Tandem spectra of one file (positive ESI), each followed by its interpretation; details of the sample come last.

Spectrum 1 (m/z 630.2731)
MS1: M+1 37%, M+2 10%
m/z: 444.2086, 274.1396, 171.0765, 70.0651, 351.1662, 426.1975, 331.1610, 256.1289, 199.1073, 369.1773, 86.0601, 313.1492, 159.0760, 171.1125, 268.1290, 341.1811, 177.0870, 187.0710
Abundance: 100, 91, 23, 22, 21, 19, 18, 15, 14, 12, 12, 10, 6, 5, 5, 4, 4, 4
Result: Likely formula C25H39N7O12 ([M+H]+, ion C25H40N7O12+). Likely class: Polypeptides. Elutes at 1.4 min. Energy setting: 30.
Possible structures for C25H39N7O12 [M+H]+ (probability): CC(O)C(NC(=O)C1CCCN1C(=O)CNC(=O)C1CC(O)CN1C(=O)C(CCC(=O)O)NC(=O)CN)C(=O)NCC(=O)O (in silico): 15% | something else: 85%
Peak formulas, by exact mass: 369.1773 C16H25N4O6+ | 351.1662 C16H23N4O5+ | 331.1610 C13H23N4O6+ | 313.1492 C12H25O9+ | 274.1396 C11H20N3O5+ | 268.1290 C12H18N3O4+ | 256.1289 C11H18N3O4+ | 199.1073 C9H15N2O3+ | 177.0870 C6H13N2O4+ | 171.1125 C8H15N2O2+ | 171.0765 C7H11N2O3+ | 159.0760 C6H11N2O3+ | 86.0601 C4H8NO+ | 70.0651 C4H8N+

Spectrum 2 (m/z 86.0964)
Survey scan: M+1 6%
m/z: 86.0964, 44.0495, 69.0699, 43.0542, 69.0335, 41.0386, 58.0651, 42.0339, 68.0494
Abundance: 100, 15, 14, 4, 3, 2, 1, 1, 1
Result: The ion is C5H12N+. Elutes at 1.4 min. Energy setting: 30.
Peak formulas, by exact mass: 86.0964 C5H12N+ precursor | 69.0699 C5H9+ | 58.0651 C3H8N+ | 44.0495 C2H6N+ | 43.0542 C3H7+ | 42.0339 C2H4N+ | 41.0386 C3H5+

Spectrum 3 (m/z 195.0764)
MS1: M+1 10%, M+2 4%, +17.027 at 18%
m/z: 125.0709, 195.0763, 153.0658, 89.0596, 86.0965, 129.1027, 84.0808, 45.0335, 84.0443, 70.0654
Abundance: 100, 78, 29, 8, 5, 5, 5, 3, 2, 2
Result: The ion is C9H11N2O3+. Elutes at 1.4 min. Energy setting: 30.
Peak formulas, by exact mass: 195.0763 C9H11N2O3+ precursor | 153.0658 C7H9N2O2+ | 125.0709 C6H9N2O+

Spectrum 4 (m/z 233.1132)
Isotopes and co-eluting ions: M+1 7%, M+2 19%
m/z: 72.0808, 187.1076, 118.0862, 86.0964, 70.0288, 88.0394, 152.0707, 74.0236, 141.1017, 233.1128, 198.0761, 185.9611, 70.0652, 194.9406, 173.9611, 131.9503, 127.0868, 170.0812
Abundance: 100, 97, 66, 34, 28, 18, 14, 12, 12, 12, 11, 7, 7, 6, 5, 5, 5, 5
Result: Likely formula C9H16N2O5 ([M+H]+, ion C9H17N2O5+). Elutes at 1.4 min. Energy setting: 30.
Possible structures for C9H16N2O5 [M+H]+ (probability): CC(C)C(NC(=O)CC(N)C(=O)O)C(=O)O: 46% | Aspartyl-Valine, CC(C)C(NC(=O)C(N)CC(=O)O)C(=O)O: 17% | something else: 37%
Peak formulas, by exact mass: 233.1128 C9H17N2O5+ precursor | 198.0761 C9H12NO4+ | 187.1076 C8H15N2O3+ | 170.0812 C8H12NO3+ | 152.0707 C8H10NO2+ | 141.1017 C7H13N2O+ | 127.0868 C6H11N2O+ | 118.0862 C5H12NO2+ | 88.0394 C3H6NO2+ | 86.0964 C5H12N+ | 74.0236 C2H4NO2+ | 72.0808 C4H10N+ | 70.0652 C4H8N+ | 70.0288 C3H4NO+

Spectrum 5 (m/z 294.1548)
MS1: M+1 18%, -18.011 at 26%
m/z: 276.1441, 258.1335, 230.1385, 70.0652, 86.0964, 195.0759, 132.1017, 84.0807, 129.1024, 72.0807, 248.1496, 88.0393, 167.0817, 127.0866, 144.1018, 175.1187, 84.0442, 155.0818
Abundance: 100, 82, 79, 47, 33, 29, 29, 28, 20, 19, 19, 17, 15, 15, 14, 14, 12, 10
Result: Likely formula C12H23NO7 ([M+H]+, ion C12H24NO7+). Likely class: Carboxylic acids and derivatives. Elutes at 1.4 min. Energy setting: 30.
Peak formulas, by exact mass: 276.1441 C12H22NO6+ | 258.1335 C12H20NO5+ | 248.1496 C11H22NO5+ | 230.1385 C11H20NO4+ | 144.1018 C7H14NO2+ | 132.1017 C6H14NO2+ | 88.0393 C3H6NO2+ | 86.0964 C5H12N+ | 84.0807 C5H10N+ | 84.0442 C4H6NO+ | 72.0807 C4H10N+ | 70.0652 C4H8N+

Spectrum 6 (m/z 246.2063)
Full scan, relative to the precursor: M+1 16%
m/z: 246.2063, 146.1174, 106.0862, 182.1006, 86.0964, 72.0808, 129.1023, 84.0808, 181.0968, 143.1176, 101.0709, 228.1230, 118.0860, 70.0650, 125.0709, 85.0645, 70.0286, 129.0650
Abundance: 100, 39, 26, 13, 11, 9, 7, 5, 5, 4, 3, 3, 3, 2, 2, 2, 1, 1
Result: The ion is C13H28NO3+. Elutes at 1.5 min. Energy setting: 30.
Peak formulas, by exact mass: 246.2063 C13H28NO3+ precursor | 146.1174 C7H16NO2+ | 118.0860 C5H12NO2+ | 106.0862 C4H12NO2+ | 86.0964 C5H12N+ | 85.0645 C5H9O+ | 84.0808 C5H10N+ | 72.0808 C4H10N+ | 70.0650 C4H8N+

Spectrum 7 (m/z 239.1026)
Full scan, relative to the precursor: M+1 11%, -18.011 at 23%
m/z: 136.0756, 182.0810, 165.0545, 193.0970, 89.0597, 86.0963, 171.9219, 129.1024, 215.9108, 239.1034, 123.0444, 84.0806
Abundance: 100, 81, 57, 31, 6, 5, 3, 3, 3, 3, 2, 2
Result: Level 2: Gly-Tyr | C11H14N2O4 | [M+H]+ | NCC(O)=NC(Cc1ccc(O)cc1)C(=O)O. (Organic acids and derivatives > Carboxylic acids and derivatives). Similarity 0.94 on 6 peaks. Elutes at 1.5 min. Energy setting: 30.
Peak formulas, by exact mass: 239.1034 C11H15N2O4+ precursor | 193.0970 C10H13N2O2+ | 182.0810 C9H12NO3+ | 165.0545 C9H9O3+ | 136.0756 C8H10NO+ tyrosine immonium | 123.0444 C7H7O2+

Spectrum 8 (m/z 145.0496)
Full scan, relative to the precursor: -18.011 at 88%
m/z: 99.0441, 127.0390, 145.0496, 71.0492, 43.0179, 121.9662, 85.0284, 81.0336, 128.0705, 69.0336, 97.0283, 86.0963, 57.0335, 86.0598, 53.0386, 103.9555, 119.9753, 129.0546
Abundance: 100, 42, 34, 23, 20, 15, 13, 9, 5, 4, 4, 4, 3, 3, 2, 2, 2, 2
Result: The ion is C6H9O4+. Elutes at 1.5 min. Energy setting: 30.
Peak formulas, by exact mass: 145.0496 C6H9O4+ precursor | 127.0390 C6H7O3+ | 99.0441 C5H7O2+ | 97.0283 C5H5O2+ | 85.0284 C4H5O2+ | 81.0336 C5H5O+ | 71.0492 C4H7O+ | 69.0336 C4H5O+ | 43.0179 C2H3O+

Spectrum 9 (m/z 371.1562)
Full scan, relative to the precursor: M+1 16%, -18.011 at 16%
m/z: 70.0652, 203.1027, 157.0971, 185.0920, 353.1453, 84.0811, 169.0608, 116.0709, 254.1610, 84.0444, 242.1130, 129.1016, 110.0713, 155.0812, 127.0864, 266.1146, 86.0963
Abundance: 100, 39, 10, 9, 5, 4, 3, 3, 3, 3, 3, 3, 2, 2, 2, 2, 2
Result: Likely formula C15H22N4O7 ([M+H]+, ion C15H23N4O7+). Likely class: Polypeptides. Elutes at 1.5 min. Energy setting: 30.
Possible structures (probability): O=C1CCC(C(=O)NCC(=O)N2CCCC2C(=O)NC(CO)C(=O)O)N1 as [M+H]+ (in silico): 17% | NC(CCC(=O)O)C(=O)NCC(=O)N1CCCC1C(=O)NC(CO)C(=O)O as [M+H-H2O]+ (in silico): 3% | something else: 80%
Peak formulas, by exact mass: 353.1453 C15H21N4O6+ | 203.1027 C8H15N2O4+ | 185.0920 C8H13N2O3+ | 157.0971 C7H13N2O2+ | 84.0811 C5H10N+ | 70.0652 C4H8N+

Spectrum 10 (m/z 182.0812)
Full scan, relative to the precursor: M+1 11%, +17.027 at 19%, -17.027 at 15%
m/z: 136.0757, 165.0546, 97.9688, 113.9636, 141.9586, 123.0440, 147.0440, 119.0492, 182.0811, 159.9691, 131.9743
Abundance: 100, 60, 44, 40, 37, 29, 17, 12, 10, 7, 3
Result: The ion is C9H12NO3+. Likely class: Carboxylic acids and derivatives. Possibly formed in the source. Elutes at 1.5 min. Energy setting: 30.
Peak formulas, by exact mass: 182.0811 C9H12NO3+ precursor | 165.0546 C9H9O3+ | 147.0440 C9H7O2+ | 136.0757 C8H10NO+ | 123.0440 C7H7O2+ | 119.0492 C8H7O+

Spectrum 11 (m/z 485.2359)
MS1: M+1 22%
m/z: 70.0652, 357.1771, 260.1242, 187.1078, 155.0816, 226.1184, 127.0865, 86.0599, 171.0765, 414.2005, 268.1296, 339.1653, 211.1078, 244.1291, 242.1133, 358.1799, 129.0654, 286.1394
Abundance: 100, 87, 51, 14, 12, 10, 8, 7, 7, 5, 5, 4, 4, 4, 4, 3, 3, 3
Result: Likely formula C20H32N6O8 ([M+H]+, ion C20H33N6O8+). Likely class: Polypeptides. Elutes at 1.5 min. Energy setting: 30.
Peak formulas, by exact mass: 357.1771 C15H25N4O6+ | 339.1653 C15H23N4O5+ | 268.1296 C12H18N3O4+ | 260.1242 C10H18N3O5+ | 226.1184 C10H16N3O3+ | 211.1078 C10H15N2O3+ | 187.1078 C8H15N2O3+ | 171.0765 C7H11N2O3+ | 155.0816 C7H11N2O2+ | 127.0865 C6H11N2O+ | 86.0599 C4H8NO+ | 70.0652 C4H8N+

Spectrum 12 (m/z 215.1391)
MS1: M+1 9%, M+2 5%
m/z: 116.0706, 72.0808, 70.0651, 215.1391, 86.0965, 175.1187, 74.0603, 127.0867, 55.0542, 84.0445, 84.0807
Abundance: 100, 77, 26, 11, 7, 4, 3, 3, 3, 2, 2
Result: C10H18N2O3, seen as [M+H]+. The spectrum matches Valylproline, CC(C)C(N)C(=O)N1CCCC1C(=O)O (MSI level 2). A positional isomer or stereoisomer could give the same spectrum. Class: Organic acids and derivatives > Carboxylic acids and derivatives. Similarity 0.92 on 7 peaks. Elutes at 1.5 min. Energy setting: 30.
Peak formulas, by exact mass: 215.1391 C10H19N2O3+ precursor | 127.0867 C6H11N2O+ | 116.0706 C5H10NO2+ | 86.0965 C5H12N+ | 84.0807 C5H10N+ | 84.0445 C4H6NO+ | 74.0603 C3H8NO+ | 72.0808 C4H10N+ valine immonium | 70.0651 C4H8N+ pyrrolinium (proline/pyrrolidine immonium) | 55.0542 C4H7+

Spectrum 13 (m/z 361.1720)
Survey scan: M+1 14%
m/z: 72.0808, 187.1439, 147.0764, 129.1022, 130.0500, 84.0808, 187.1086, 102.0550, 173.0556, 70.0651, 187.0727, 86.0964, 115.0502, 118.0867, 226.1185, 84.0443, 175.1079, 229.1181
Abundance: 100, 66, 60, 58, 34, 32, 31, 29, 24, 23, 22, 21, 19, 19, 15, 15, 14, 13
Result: Likely formula C14H24N4O7 ([M+H]+, ion C14H25N4O7+). Elutes at 1.5 min. Energy setting: 30.
Peak formulas, by exact mass: 229.1181 C10H17N2O4+ | 226.1185 C10H16N3O3+ | 187.1439 C9H19N2O2+ | 175.1079 C7H15N2O3+ | 173.0556 C6H9N2O4+ | 147.0764 C5H11N2O3+ | 130.0500 C5H8NO3+ | 129.1022 C6H13N2O+ | 118.0867 C5H12NO2+ | 115.0502 C4H7N2O2+ | 102.0550 C4H8NO2+ | 86.0964 C5H12N+ | 84.0808 C5H10N+ | 84.0443 C4H6NO+ | 72.0808 C4H10N+ | 70.0651 C4H8N+

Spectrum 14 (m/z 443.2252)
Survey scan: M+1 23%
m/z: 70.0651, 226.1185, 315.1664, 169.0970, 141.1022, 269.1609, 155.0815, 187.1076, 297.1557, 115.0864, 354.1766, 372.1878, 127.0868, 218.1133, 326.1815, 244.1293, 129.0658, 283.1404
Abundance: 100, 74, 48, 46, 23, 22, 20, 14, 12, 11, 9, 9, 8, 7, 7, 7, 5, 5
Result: Likely formula C18H30N6O7 ([M+H]+, ion C18H31N6O7+). Likely class: Polypeptides. Elutes at 1.5 min. Energy setting: 30.
Possible structures for C18H30N6O7 [M+H]+ (probability): CC(N)C(=O)NCC(=O)N1CCCC1C(=O)NC(C)C(=O)NCC(=O)NC(C)C(=O)O (in silico): 18% | something else: 82%
Peak formulas, by exact mass: 372.1878 C15H26N5O6+ | 354.1766 C15H24N5O5+ | 326.1815 C14H24N5O4+ | 315.1664 C13H23N4O5+ | 297.1557 C13H21N4O4+ | 283.1404 C12H19N4O4+ | 269.1609 C12H21N4O3+ | 244.1293 C10H18N3O4+ | 226.1185 C10H16N3O3+ | 218.1133 C8H16N3O4+ | 187.1076 C8H15N2O3+ | 169.0970 C8H13N2O2+ | 155.0815 C7H11N2O2+ | 141.1022 C7H13N2O+ | 129.0658 C5H9N2O2+ | 127.0868 C6H11N2O+ | 115.0864 C5H11N2O+ | 70.0651 C4H8N+

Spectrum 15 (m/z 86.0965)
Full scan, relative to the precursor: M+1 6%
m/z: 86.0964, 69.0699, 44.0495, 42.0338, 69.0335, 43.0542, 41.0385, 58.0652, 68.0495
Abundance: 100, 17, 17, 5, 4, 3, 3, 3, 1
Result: The ion is C5H12N+. Elutes at 1.5 min. Energy setting: 30.
Peak formulas, by exact mass: 86.0964 C5H12N+ precursor | 69.0699 C5H9+ | 58.0652 C3H8N+ | 44.0495 C2H6N+ | 43.0542 C3H7+ | 42.0338 C2H4N+ | 41.0385 C3H5+

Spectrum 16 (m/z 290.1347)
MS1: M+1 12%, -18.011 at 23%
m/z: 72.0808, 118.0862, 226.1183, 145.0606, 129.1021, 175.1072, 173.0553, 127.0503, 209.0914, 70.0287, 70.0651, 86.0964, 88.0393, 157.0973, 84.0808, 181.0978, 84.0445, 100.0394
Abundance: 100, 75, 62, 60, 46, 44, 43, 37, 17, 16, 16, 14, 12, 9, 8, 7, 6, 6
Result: Likely formula C11H19N3O6 ([M+H]+, ion C11H20N3O6+). Likely class: Polypeptides. Elutes at 1.5 min. Energy setting: 30.
Possible structures for C11H19N3O6 [M+H]+ (probability): Asp-Gly-Val, CC(C)C(NC(=O)CNC(=O)C(N)CC(=O)O)C(=O)O: 43% | something else: 57%
Peak formulas, by exact mass: 226.1183 C10H16N3O3+ | 209.0914 C10H13N2O3+ | 181.0978 C9H13N2O2+ | 175.1072 C7H15N2O3+ | 173.0553 C6H9N2O4+ | 157.0973 C7H13N2O2+ | 145.0606 C5H9N2O3+ | 129.1021 C6H13N2O+ | 127.0503 C5H7N2O2+ | 118.0862 C5H12NO2+ | 100.0394 C4H6NO2+ | 88.0393 C3H6NO2+ | 86.0964 C5H12N+ | 84.0808 C5H10N+ | 84.0445 C4H6NO+ | 72.0808 C4H10N+ | 70.0651 C4H8N+ | 70.0287 C3H4NO+

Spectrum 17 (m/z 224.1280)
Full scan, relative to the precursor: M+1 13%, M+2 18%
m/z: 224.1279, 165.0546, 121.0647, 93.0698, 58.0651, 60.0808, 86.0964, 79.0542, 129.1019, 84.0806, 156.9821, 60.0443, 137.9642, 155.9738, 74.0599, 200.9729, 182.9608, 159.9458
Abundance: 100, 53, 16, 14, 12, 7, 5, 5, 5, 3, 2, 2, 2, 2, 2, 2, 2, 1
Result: The ion is C12H18NO3+. Elutes at 1.5 min. Energy setting: 30.
Peak formulas, by exact mass: 224.1279 C12H18NO3+ precursor | 165.0546 C9H9O3+ | 121.0647 C8H9O+ | 93.0698 C7H9+ | 86.0964 C5H12N+ | 84.0806 C5H10N+ | 79.0542 C6H7+ | 74.0599 C3H8NO+ | 60.0808 C3H10N+ | 60.0443 C2H6NO+ | 58.0651 C3H8N+

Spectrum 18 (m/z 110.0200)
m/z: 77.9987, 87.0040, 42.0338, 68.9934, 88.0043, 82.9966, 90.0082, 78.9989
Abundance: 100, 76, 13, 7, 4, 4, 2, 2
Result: No annotation. Elutes at 1.5 min. Energy setting: 30.

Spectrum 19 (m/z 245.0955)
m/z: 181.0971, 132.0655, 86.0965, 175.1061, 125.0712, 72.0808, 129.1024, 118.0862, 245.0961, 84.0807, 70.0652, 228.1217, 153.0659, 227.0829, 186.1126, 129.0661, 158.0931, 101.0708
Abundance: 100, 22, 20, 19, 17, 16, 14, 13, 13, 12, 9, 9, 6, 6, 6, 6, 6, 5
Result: Likely formula C10H16N2O3S ([M+H]+, ion C10H17N2O3S+). Likely class: Carboxylic acids and derivatives. Elutes at 1.5 min. Energy setting: 30.
Possible structures for C10H16N2O3S [M+H]+ (probability): Cyclo(L-Pro-OMet), C[S+]([O-])CCC1NC(=O)C2CCCN2C1=O: 24% | something else: 76%
Peak formulas, by exact mass: 245.0961 C10H17N2O3S+ precursor | 186.1126 C9H16NO3+ | 181.0971 C9H13N2O2+ | 153.0659 C7H9N2O2+ | 132.0655 C5H10NO3+ | 129.1024 C6H13N2O+ | 129.0661 C5H9N2O2+ | 125.0712 C6H9N2O+ | 118.0862 C5H12NO2+ | 101.0708 C4H9N2O+ | 86.0965 C5H12N+ | 84.0807 C5H10N+ | 72.0808 C4H10N+ | 70.0652 C4H8N+

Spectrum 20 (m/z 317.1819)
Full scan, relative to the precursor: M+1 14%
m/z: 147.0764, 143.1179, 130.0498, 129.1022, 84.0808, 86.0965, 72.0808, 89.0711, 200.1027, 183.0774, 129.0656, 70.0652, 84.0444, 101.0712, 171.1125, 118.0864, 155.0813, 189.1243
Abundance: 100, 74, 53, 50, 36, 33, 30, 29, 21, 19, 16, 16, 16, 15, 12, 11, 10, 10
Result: Likely formula C13H24N4O5 ([M+H]+, ion C13H25N4O5+). Elutes at 1.5 min. Energy setting: 30.
Peak formulas, by exact mass: 200.1027 C8H14N3O3+ | 171.1125 C8H15N2O2+ | 155.0813 C7H11N2O2+ | 147.0764 C5H11N2O3+ | 143.1179 C7H15N2O+ | 130.0498 C5H8NO3+ | 129.1022 C6H13N2O+ | 129.0656 C5H9N2O2+ | 118.0864 C5H12NO2+ | 101.0712 C4H9N2O+ | 89.0711 C3H9N2O+ | 86.0965 C5H12N+ | 84.0808 C5H10N+ | 84.0444 C4H6NO+ | 72.0808 C4H10N+ | 70.0652 C4H8N+

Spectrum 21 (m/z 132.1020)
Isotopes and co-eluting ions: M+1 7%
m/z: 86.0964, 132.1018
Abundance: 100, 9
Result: The ion is C6H14NO2+. Likely class: Carboxylic acids and derivatives. Possibly formed in the source. Elutes at 1.5 min. Energy setting: 30.
Peak formulas, by exact mass: 132.1018 C6H14NO2+ precursor | 86.0964 C5H12N+

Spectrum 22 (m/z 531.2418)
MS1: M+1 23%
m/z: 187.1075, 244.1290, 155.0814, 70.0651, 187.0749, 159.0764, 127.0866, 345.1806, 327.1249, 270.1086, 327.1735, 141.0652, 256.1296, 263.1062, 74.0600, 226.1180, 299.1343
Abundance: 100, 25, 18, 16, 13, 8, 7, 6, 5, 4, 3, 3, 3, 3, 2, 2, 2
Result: Likely formula C21H34N6O10 ([M+H]+, ion C21H35N6O10+). Likely class: Polypeptides. Elutes at 1.5 min. Energy setting: 30.
Peak formulas, by exact mass: 345.1806 C19H25N2O4+ | 327.1249 C8H19N6O8+ | 244.1290 C10H18N3O4+ | 187.1075 C8H15N2O3+ | 187.0749 C12H11O2+ | 159.0764 C6H11N2O3+ | 155.0814 C7H11N2O2+ | 127.0866 C6H11N2O+ | 70.0651 C4H8N+

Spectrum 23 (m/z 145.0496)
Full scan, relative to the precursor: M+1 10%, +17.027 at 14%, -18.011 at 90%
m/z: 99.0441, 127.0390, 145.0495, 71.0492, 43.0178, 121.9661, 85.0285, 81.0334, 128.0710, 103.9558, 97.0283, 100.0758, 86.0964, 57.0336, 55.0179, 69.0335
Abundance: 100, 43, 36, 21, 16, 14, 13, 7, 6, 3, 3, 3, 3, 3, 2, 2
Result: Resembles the [M+H-H2O]+ spectrum of Monomethyl glutaric acid (COC(=O)CCCC(=O)O, m/z 129.0546); the precursor differs by +O. Ion formula C6H9O4+. The formula is firmer than the structure. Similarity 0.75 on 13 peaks. Elutes at 1.5 min. Energy setting: 30.
Peak formulas, by exact mass: 145.0495 C6H9O4+ precursor | 127.0390 C6H7O3+ | 99.0441 C5H7O2+ | 97.0283 C5H5O2+ | 85.0285 C4H5O2+ | 81.0334 C5H5O+ | 71.0492 C4H7O+ | 69.0335 C4H5O+ | 57.0336 C3H5O+ | 55.0179 C3H3O+

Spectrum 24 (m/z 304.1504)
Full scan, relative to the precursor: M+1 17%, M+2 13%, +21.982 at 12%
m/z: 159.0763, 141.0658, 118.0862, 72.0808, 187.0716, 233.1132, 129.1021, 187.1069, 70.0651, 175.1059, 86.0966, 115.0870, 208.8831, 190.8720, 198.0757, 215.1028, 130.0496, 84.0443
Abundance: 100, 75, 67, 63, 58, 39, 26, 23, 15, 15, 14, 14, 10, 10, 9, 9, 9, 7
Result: Likely formula C12H21N3O6 ([M+H]+, ion C12H22N3O6+). Elutes at 1.5 min. Energy setting: 30.
Peak formulas, by exact mass: 233.1132 C9H17N2O5+ | 215.1028 C9H15N2O4+ | 198.0757 C9H12NO4+ | 187.1069 C8H15N2O3+ | 187.0716 C7H11N2O4+ | 159.0763 C6H11N2O3+ | 141.0658 C6H9N2O2+ | 130.0496 C5H8NO3+ | 129.1021 C6H13N2O+ | 118.0862 C5H12NO2+ | 115.0870 C5H11N2O+ | 86.0966 C5H12N+ | 84.0443 C4H6NO+ | 72.0808 C4H10N+ | 70.0651 C4H8N+

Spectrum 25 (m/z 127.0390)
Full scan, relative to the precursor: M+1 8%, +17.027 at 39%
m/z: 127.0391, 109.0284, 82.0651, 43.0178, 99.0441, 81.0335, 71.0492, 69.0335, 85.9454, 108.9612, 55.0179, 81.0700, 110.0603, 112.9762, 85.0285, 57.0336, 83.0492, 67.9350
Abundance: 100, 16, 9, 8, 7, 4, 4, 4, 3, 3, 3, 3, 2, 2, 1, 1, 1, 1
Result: The ion is C6H7O3+. Elutes at 1.5 min. Energy setting: 30.
Peak formulas, by exact mass: 127.0391 C6H7O3+ precursor | 109.0284 C6H5O2+ | 99.0441 C5H7O2+ | 85.0285 C4H5O2+ | 83.0492 C5H7O+ | 81.0335 C5H5O+ | 71.0492 C4H7O+ | 69.0335 C4H5O+ | 57.0336 C3H5O+ | 55.0179 C3H3O+ | 43.0178 C2H3O+

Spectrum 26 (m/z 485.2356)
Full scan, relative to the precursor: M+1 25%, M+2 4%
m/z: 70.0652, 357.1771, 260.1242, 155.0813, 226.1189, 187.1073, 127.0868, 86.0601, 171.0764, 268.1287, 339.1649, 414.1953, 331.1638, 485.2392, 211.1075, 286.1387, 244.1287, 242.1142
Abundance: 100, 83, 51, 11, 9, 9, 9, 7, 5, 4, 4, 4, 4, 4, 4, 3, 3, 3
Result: Likely formula C20H32N6O8 ([M+H]+, ion C20H33N6O8+). Likely class: Polypeptides. Elutes at 1.5 min. Energy setting: 30.
Peak formulas, by exact mass: 485.2392 C20H33N6O8+ precursor | 357.1771 C15H25N4O6+ | 268.1287 C12H18N3O4+ | 260.1242 C10H18N3O5+ | 226.1189 C10H16N3O3+ | 187.1073 C8H15N2O3+ | 171.0764 C7H11N2O3+ | 155.0813 C7H11N2O2+ | 127.0868 C6H11N2O+ | 86.0601 C4H8NO+ | 70.0652 C4H8N+

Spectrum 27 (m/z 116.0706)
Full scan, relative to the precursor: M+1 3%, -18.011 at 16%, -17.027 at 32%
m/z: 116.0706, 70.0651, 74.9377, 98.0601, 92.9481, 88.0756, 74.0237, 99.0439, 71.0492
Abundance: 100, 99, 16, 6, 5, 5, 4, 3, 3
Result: The ion is C5H10NO2+. Likely class: Carboxylic acids and derivatives. Possibly formed in the source. Elutes at 1.6 min. Energy setting: 30.
Peak formulas, by exact mass: 116.0706 C5H10NO2+ precursor | 98.0601 C5H8NO+ | 88.0756 C4H10NO+ | 74.0237 C2H4NO2+ | 70.0651 C4H8N+

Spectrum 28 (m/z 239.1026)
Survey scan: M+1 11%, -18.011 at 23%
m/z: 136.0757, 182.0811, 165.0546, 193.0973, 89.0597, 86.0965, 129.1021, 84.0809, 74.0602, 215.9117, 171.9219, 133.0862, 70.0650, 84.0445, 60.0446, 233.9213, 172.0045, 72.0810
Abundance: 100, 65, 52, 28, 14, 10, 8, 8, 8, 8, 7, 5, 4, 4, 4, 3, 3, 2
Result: Tentative: Gly-Tyr (C11H14N2O4, [M+H]+), c1cc(O)ccc1CC(N=C(O)CN)C(=O)O, or a close isomer. Class: Organic acids and derivatives / Carboxylic acids and derivatives. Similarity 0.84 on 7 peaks. Elutes at 1.6 min. Energy setting: 30.
Peak formulas, by exact mass: 193.0973 C10H13N2O2+ | 182.0811 C9H12NO3+ | 165.0546 C9H9O3+ | 136.0757 C8H10NO+

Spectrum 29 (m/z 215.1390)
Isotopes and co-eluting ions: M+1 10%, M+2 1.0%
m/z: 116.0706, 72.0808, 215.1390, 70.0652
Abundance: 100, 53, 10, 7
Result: Putatively Valylproline (C10H18N2O3, [M+H]+): CC(C)C(N)C(=O)N1CCCC1C(=O)O No standard was run, so an isomer is possible. (Carboxylic acids and derivatives). Elutes at 1.6 min. Energy setting: 30.
Peak formulas, by exact mass: 215.1390 C10H19N2O3+ precursor | 116.0706 C5H10NO2+ | 72.0808 C4H10N+ valine immonium | 70.0652 C4H8N+ pyrrolinium (proline/pyrrolidine immonium)

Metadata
Sample origin: Lacticaseibacillus casei
Instrument: Thermo Orbitrap Exploris 120
Genotype: evolved strain
Method: positive ion mode, reversed phase
Dose: 1.5 mM
Time: 2 hours
Material: bacterial cells
Treatment: hydrogen peroxide oxidative stress
Medium: MRS
Study: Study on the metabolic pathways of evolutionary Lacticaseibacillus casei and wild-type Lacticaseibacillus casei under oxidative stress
